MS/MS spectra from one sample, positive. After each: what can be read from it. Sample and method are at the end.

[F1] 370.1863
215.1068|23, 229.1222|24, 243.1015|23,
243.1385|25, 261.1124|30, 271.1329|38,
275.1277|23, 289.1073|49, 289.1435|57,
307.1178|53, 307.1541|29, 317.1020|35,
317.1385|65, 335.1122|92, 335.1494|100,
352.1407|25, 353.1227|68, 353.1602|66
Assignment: Likely formula C18H24O7 ([M+NH4]+, ion C18H28NO7+). Retention time: 278 s.
Assigned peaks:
  229.1222 C15H17O2+ loss of C3H11NO5
  243.1015 C15H15O3+ loss of C3H13NO4
  243.1385 C16H19O2+ loss of C2H9NO5
  261.1124 C15H17O4+ loss of C3H11NO3
  271.1329 C17H19O3+ loss of CH9NO4
  289.1073 C16H17O5+ loss of C2H11NO2
  289.1435 C17H21O4+ loss of CH7NO3
  307.1178 C16H19O6+ loss of C2H9NO
  307.1541 C17H23O5+ loss of CH5NO2
  317.1385 C18H21O5+ loss of 2 H2O + NH3
  335.1494 C18H23O6+ loss of H2O + NH3
  353.1602 C18H25O7+ loss of NH3

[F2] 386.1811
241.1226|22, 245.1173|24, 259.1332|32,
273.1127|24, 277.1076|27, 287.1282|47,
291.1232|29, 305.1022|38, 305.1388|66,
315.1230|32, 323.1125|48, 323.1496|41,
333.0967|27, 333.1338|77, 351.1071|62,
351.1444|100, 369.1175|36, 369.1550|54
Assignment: The ion is C18H28NO8+. Retention time: 261 s.
Assigned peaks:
  241.1226 C16H17O2+ loss of C2H11NO6
  245.1173 C15H17O3+ loss of C3H11NO5
  259.1332 C16H19O3+ loss of C2H9NO5
  273.1127 C16H17O4+ loss of C2H11NO4
  277.1076 C15H17O5+ loss of C3H11NO3
  287.1282 C17H19O4+ loss of CH9NO4
  291.1232 C16H19O5+ loss of C2H9NO3
  305.1022 C16H17O6+ loss of C2H11NO2
  305.1388 C17H21O5+ loss of CH7NO3
  315.1230 C18H19O5+ loss of H9NO3
  323.1125 C16H19O7+ loss of C2H9NO
  323.1496 C17H23O6+ loss of CH5NO2
  333.1338 C18H21O6+ loss of 2 H2O + NH3
  351.1444 C18H23O7+ loss of H2O + NH3
  369.1550 C18H25O8+ loss of NH3

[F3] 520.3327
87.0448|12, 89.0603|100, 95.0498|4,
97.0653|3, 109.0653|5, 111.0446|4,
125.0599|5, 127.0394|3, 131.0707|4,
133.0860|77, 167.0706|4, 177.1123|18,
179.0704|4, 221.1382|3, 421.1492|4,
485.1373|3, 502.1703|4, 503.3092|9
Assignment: Level 3: C22H46O12 | [M+NH4]+ | undecaethylene glycol or isomer | OCCOCCOCCOCCOCCOCCOCCOCCOCCOCCOCCO. (Organic oxygen compounds > Organooxygen compounds). Retention time: 257 s.
Assigned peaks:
  87.0448 C4H7O2+
  89.0603 C4H9O2+
  131.0707 C6H11O3+
  177.1123 C8H17O4+
  221.1382 C10H21O5+
  503.3092 C22H47O12+ loss of NH3

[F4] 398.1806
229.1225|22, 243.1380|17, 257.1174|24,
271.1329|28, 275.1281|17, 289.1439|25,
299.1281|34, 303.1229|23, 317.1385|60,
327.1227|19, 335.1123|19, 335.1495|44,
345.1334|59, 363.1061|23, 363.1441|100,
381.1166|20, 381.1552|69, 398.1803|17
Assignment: Likely formula C19H24O8 ([M+NH4]+, ion C19H28NO8+). Retention time: 282 s.
Assigned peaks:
  229.1225 C15H17O2+ loss of C4H11NO6
  243.1380 C16H19O2+ loss of C3H9NO6
  257.1174 C16H17O3+ loss of C3H11NO5
  271.1329 C17H19O3+ loss of C2H9NO5
  275.1281 C16H19O4+ loss of C3H9NO4
  289.1439 C17H21O4+ loss of C2H7NO4
  299.1281 C18H19O4+ loss of CH9NO4
  303.1229 C17H19O5+ loss of C2H9NO3
  317.1385 C18H21O5+ loss of CH7NO3
  327.1227 C19H19O5+ loss of H9NO3
  335.1495 C18H23O6+ loss of CH5NO2
  345.1334 C19H21O6+ loss of 2 H2O + NH3
  363.1441 C19H23O7+ loss of H2O + NH3
  381.1552 C19H25O8+ loss of NH3
  398.1803 C19H28NO8+ precursor

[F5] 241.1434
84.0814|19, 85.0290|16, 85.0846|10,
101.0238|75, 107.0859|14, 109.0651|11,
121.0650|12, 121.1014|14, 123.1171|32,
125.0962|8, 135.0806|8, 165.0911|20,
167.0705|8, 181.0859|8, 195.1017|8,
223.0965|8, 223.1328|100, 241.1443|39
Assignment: Formula C13H20O4 ([M+H]+), rings plus double bonds: 4. No structure assigned. Retention time: 265 s.
Assigned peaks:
  85.0290 C4H5O2+ loss of C9H16O2
  101.0238 C4H5O3+ loss of C9H16O
  107.0859 C8H11+ loss of C5H10O4
  109.0651 C7H9O+ loss of C6H12O3
  121.0650 C8H9O+ loss of C5H12O3
  123.1171 C9H15+ loss of C4H6O4
  125.0962 C8H13O+ loss of C5H8O3
  135.0806 C9H11O+ loss of C4H10O3
  165.0911 C10H13O2+ loss of C3H8O2
  167.0705 C9H11O3+ loss of C4H10O
  181.0859 C10H13O3+ loss of C3H8O
  195.1017 C11H15O3+ loss of C2H6O
  223.1328 C13H19O3+ loss of H2O
  241.1443 C13H21O4+ precursor

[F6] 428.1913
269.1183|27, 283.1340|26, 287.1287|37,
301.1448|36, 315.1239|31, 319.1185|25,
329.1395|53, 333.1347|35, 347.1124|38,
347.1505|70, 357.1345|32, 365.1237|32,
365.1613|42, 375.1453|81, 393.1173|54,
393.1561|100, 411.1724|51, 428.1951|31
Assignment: Likely formula C20H26O9 ([M+NH4]+, ion C20H30NO9+). Retention time: 280 s.
Assigned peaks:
  269.1183 C17H17O3+ loss of C3H13NO6
  283.1340 C18H19O3+ loss of C2H11NO6
  287.1287 C17H19O4+ loss of C3H11NO5
  301.1448 C18H21O4+ loss of C2H9NO5
  315.1239 C18H19O5+ loss of C2H11NO4
  319.1185 C17H19O6+ loss of C3H11NO3
  329.1395 C19H21O5+ loss of CH9NO4
  333.1347 C18H21O6+ loss of C2H9NO3
  347.1505 C19H23O6+ loss of CH7NO3
  357.1345 C20H21O6+ loss of H9NO3
  365.1237 C18H21O8+ loss of C2H9NO
  365.1613 C19H25O7+ loss of CH5NO2
  375.1453 C20H23O7+ loss of 2 H2O + NH3
  393.1561 C20H25O8+ loss of H2O + NH3
  428.1951 C20H30NO9+ precursor

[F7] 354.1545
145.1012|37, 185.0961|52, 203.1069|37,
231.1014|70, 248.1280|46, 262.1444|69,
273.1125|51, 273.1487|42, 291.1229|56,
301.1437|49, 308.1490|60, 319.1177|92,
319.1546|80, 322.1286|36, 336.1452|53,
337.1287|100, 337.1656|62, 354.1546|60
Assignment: The ion is C17H24NO7+. Retention time: 289 s.
Assigned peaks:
  185.0961 C13H13O+ loss of C4H11NO6
  203.1069 C13H15O2+ loss of C4H9NO5
  231.1014 C14H15O3+ loss of C3H9NO4
  248.1280 C14H18NO3+ loss of C3H6O4
  262.1444 C15H20NO3+ loss of C2H4O4
  273.1125 C16H17O4+ loss of CH7NO3
  291.1229 C16H19O5+ loss of CH5NO2
  319.1177 C17H19O6+ loss of H2O + NH3
  322.1286 C16H20NO6+ loss of CH4O
  336.1452 C17H22NO6+ loss of H2O
  337.1287 C17H21O7+ loss of NH3
  354.1546 C17H24NO7+ precursor

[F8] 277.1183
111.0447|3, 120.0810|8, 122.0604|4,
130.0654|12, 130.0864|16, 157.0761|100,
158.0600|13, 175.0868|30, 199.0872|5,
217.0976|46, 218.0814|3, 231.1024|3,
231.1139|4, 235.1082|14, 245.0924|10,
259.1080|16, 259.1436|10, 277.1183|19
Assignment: Likely formula C14H16N2O4 ([M+H]+, ion C14H17N2O4+). Retention time: 264 s.
Assigned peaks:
  120.0810 C8H10N+ loss of C6H7NO4
  122.0604 C7H8NO+ loss of C7H9NO3
  130.0654 C9H8N+ loss of C5H9NO4
  130.0864 C6H12NO2+ loss of C8H5NO2
  157.0761 C10H9N2+ loss of C4H8O4
  158.0600 C10H8NO+ loss of C4H9NO3
  175.0868 C10H11N2O+ loss of C4H6O3
  199.0872 C12H11N2O+ loss of C2H6O3
  217.0976 C12H13N2O2+ loss of C2H4O2
  235.1082 C12H15N2O3+ loss of C2H2O
  245.0924 C13H13N2O3+ loss of CH4O
  259.1080 C14H15N2O3+ loss of H2O
  277.1183 C14H17N2O4+ precursor
Candidates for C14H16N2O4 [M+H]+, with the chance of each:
  14% COC(=O)C1CC2(O)c3ccccc3NC2N1C(C)=O
  5% COC(=O)C(Cc1c(O)[nH]c2ccccc12)NC(C)=O
  4% methyl 2-acetamido-3-(1-hydroxyindol-3-yl)propanoate, COC(=O)C(Cc1cn(O)c2ccccc12)NC(C)=O
  77% other

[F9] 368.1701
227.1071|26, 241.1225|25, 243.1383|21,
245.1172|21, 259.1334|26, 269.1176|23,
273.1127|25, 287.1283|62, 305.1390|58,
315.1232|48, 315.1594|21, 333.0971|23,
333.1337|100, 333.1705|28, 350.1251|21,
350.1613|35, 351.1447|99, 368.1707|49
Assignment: The ion is C18H26NO7+. Retention time: 288 s.
Assigned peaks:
  227.1071 C15H15O2+ loss of C3H11NO5
  241.1225 C16H17O2+ loss of C2H9NO5
  243.1383 C16H19O2+ loss of C2H7NO5
  245.1172 C15H17O3+ loss of C3H9NO4
  259.1334 C16H19O3+ loss of C2H7NO4
  269.1176 C17H17O3+ loss of CH9NO4
  273.1127 C16H17O4+ loss of C2H9NO3
  287.1283 C17H19O4+ loss of CH7NO3
  305.1390 C17H21O5+ loss of CH5NO2
  315.1232 C18H19O5+ loss of 2 H2O + NH3
  333.1337 C18H21O6+ loss of H2O + NH3
  350.1613 C18H24NO6+ loss of H2O
  351.1447 C18H23O7+ loss of NH3
  368.1707 C18H26NO7+ precursor

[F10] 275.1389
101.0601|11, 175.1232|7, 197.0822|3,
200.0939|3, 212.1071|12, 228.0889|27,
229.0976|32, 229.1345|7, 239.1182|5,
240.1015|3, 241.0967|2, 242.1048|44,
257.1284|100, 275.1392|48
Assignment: Likely formula C15H18N2O3 ([M+H]+, ion C15H19N2O3+). Retention time: 286 s.
Assigned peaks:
  101.0601 C5H9O2+ loss of C10H10N2O
  175.1232 C11H15N2+ loss of C4H4O3
  212.1071 C14H14NO+ loss of CH5NO2
  229.0976 C13H13N2O2+ loss of C2H6O
  229.1345 C14H17N2O+ loss of CH2O2
  239.1182 C15H15N2O+ loss of 2 H2O
  242.1048 C14H14N2O2+•
  257.1284 C15H17N2O2+ loss of H2O
  275.1392 C15H19N2O3+ precursor

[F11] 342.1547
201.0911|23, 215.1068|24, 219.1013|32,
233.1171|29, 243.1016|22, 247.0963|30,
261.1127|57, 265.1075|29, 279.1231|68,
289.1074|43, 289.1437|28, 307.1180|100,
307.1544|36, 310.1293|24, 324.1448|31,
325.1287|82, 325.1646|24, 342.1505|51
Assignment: No annotation. Retention time: 289 s.

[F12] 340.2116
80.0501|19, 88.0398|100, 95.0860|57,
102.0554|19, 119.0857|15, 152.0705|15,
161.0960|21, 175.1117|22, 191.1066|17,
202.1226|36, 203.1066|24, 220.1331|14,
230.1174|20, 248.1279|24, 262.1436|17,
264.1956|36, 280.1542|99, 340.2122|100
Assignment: The ion is C18H30NO5+. Retention time: 281 s.
Assigned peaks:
  80.0501 C5H6N+
  88.0398 C3H6NO2+
  95.0860 C7H11+
  102.0554 C4H8NO2+
  119.0857 C9H11+
  152.0705 C8H10NO2+ loss of C10H20O3
  161.0960 C11H13O+ loss of C7H17NO4
  175.1117 C12H15O+ loss of C6H15NO4
  191.1066 C12H15O2+ loss of C6H15NO3
  220.1331 C13H18NO2+ loss of C5H12O3
  340.2122 C18H30NO5+ precursor

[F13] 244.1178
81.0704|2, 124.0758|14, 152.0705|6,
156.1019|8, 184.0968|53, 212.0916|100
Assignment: Likely formula C11H17NO5 ([M+H]+, ion C11H18NO5+). Likely class: Carboxylic acids and derivatives. Retention time: 285 s.
Assigned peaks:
  124.0758 C7H10NO+ loss of C4H8O4
  152.0705 C8H10NO2+ loss of C3H8O3
  156.1019 C8H14NO2+ loss of C3H4O3
  184.0968 C9H14NO3+ loss of C2H4O2
  212.0916 C10H14NO4+ loss of CH4O

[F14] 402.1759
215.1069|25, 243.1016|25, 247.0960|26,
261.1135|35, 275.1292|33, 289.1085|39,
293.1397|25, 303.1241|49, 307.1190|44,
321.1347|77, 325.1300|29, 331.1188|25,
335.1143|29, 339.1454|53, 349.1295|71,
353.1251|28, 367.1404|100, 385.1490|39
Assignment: Likely formula C18H24O9 ([M+NH4]+, ion C18H28NO9+). Retention time: 281 s.
Assigned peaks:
  215.1069 C14H15O2+ loss of C4H13NO7
  243.1016 C15H15O3+ loss of C3H13NO6
  261.1135 C15H17O4+ loss of C3H11NO5
  275.1292 C16H19O4+ loss of C2H9NO5
  289.1085 C16H17O5+ loss of C2H11NO4
  293.1397 C16H21O5+ loss of C2H7NO4
  303.1241 C17H19O5+ loss of CH9NO4
  307.1190 C16H19O6+ loss of C2H9NO3
  321.1347 C17H21O6+ loss of CH7NO3
  325.1300 C16H21O7+ loss of C2H7NO2
  331.1188 C18H19O6+ loss of H9NO3
  335.1143 C17H19O7+ loss of CH9NO2
  339.1454 C17H23O7+ loss of CH5NO2
  349.1295 C18H21O7+ loss of 2 H2O + NH3
  353.1251 C17H21O8+ loss of CH7NO
  367.1404 C18H23O8+ loss of H2O + NH3

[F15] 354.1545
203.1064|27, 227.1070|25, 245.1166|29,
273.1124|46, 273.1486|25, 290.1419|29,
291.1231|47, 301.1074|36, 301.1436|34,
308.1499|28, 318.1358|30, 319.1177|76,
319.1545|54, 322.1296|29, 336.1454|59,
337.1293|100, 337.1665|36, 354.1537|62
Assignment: The ion is C17H24NO7+. Retention time: 261 s.
Assigned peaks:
  203.1064 C13H15O2+ loss of C4H9NO5
  227.1070 C15H15O2+ loss of C2H9NO5
  273.1124 C16H17O4+ loss of CH7NO3
  291.1231 C16H19O5+ loss of CH5NO2
  301.1074 C17H17O5+ loss of 2 H2O + NH3
  308.1499 C16H22NO5+ loss of CH2O2
  318.1358 C17H20NO5+ loss of 2 H2O
  319.1177 C17H19O6+ loss of H2O + NH3
  322.1296 C16H20NO6+ loss of CH4O
  336.1454 C17H22NO6+ loss of H2O
  337.1293 C17H21O7+ loss of NH3
  354.1537 C17H24NO7+ precursor

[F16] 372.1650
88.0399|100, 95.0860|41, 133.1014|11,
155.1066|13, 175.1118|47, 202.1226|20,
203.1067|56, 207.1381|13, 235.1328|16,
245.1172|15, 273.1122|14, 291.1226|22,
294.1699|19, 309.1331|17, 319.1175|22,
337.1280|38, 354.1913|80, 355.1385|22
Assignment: The ion is C17H26NO8+. Retention time: 259 s.
Assigned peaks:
  95.0860 C7H11+
  155.1066 C9H15O2+
  175.1118 C12H15O+ loss of C5H11NO7
  202.1226 C13H16NO+ loss of C4H10O7
  203.1067 C13H15O2+ loss of C4H11NO6
  207.1381 C13H19O2+ loss of C4H7NO6
  235.1328 C14H19O3+ loss of C3H7NO5
  245.1172 C15H17O3+ loss of C2H9NO5
  273.1122 C16H17O4+ loss of CH9NO4

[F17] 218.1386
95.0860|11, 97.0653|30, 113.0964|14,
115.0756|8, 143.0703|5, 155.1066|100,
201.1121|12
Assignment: The ion is C10H20NO4+. Retention time: 262 s.
Assigned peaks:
  95.0860 C7H11+ loss of C3H9NO4
  97.0653 C6H9O+ loss of C4H11NO3
  113.0964 C7H13O+ loss of C3H7NO3
  115.0756 C6H11O2+ loss of C4H9NO2
  143.0703 C7H11O3+ loss of C3H9NO
  155.1066 C9H15O2+ loss of CH5NO2
  201.1121 C10H17O4+ loss of NH3

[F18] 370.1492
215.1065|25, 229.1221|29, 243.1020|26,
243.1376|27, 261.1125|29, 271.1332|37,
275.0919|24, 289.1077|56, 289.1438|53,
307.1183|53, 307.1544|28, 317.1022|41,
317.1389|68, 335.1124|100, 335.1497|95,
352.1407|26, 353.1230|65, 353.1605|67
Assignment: The ion is C17H24NO8+. Retention time: 272 s.
Assigned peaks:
  215.1065 C14H15O2+ loss of C3H9NO6
  229.1221 C15H17O2+ loss of C2H7NO6
  243.1020 C15H15O3+ loss of C2H9NO5
  261.1125 C15H17O4+ loss of C2H7NO4
  275.0919 C15H15O5+ loss of C2H9NO3
  289.1077 C16H17O5+ loss of CH7NO3
  307.1183 C16H19O6+ loss of CH5NO2
  317.1022 C17H17O6+ loss of 2 H2O + NH3
  335.1124 C17H19O7+ loss of H2O + NH3
  352.1407 C17H22NO7+ loss of H2O
  353.1230 C17H21O8+ loss of NH3

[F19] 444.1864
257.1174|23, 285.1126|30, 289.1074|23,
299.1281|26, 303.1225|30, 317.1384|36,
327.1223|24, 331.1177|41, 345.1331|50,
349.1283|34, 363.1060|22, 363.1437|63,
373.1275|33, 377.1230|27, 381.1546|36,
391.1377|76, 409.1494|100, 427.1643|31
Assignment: Likely formula C20H26O10 ([M+NH4]+, ion C20H30NO10+). Retention time: 273 s.
Assigned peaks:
  285.1126 C17H17O4+ loss of C3H13NO6
  299.1281 C18H19O4+ loss of C2H11NO6
  317.1384 C18H21O5+ loss of C2H9NO5
  331.1177 C18H19O6+ loss of C2H11NO4
  349.1283 C18H21O7+ loss of C2H9NO3
  363.1437 C19H23O7+ loss of CH7NO3
  381.1546 C19H25O8+ loss of CH5NO2
  409.1494 C20H25O9+ loss of H2O + NH3

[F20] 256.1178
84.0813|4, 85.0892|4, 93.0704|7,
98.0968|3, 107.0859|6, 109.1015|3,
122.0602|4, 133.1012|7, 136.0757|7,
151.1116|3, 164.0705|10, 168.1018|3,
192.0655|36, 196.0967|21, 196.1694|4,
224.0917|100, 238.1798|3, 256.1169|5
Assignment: Likely formula C12H17NO5 ([M+H]+, ion C12H18NO5+). Retention time: 282 s.
Assigned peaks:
  84.0813 C5H10N+ loss of C7H8O5
  93.0704 C7H9+ loss of C5H9NO5
  107.0859 C8H11+ loss of C4H7NO5
  136.0757 C8H10NO+ loss of C4H8O4
  164.0705 C9H10NO2+ loss of C3H8O3
  192.0655 C10H10NO3+ loss of C2H8O2
  196.0967 C10H14NO3+ loss of C2H4O2
  224.0917 C11H14NO4+ loss of CH4O
  256.1169 C12H18NO5+ precursor
Candidates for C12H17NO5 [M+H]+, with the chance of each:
  8% COC(=O)CCC1(C)C=C(CC(=O)OC)NC1=O
  6% COC(=O)C=C1CNC(=O)C1(C)CCC(=O)OC
  4% COC(=O)CCC1C(=O)NC2(C)OC(=O)CC12C
  82% other

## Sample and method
Source given for the study: environmental samples
Acquired on: Q Exactive
Preparation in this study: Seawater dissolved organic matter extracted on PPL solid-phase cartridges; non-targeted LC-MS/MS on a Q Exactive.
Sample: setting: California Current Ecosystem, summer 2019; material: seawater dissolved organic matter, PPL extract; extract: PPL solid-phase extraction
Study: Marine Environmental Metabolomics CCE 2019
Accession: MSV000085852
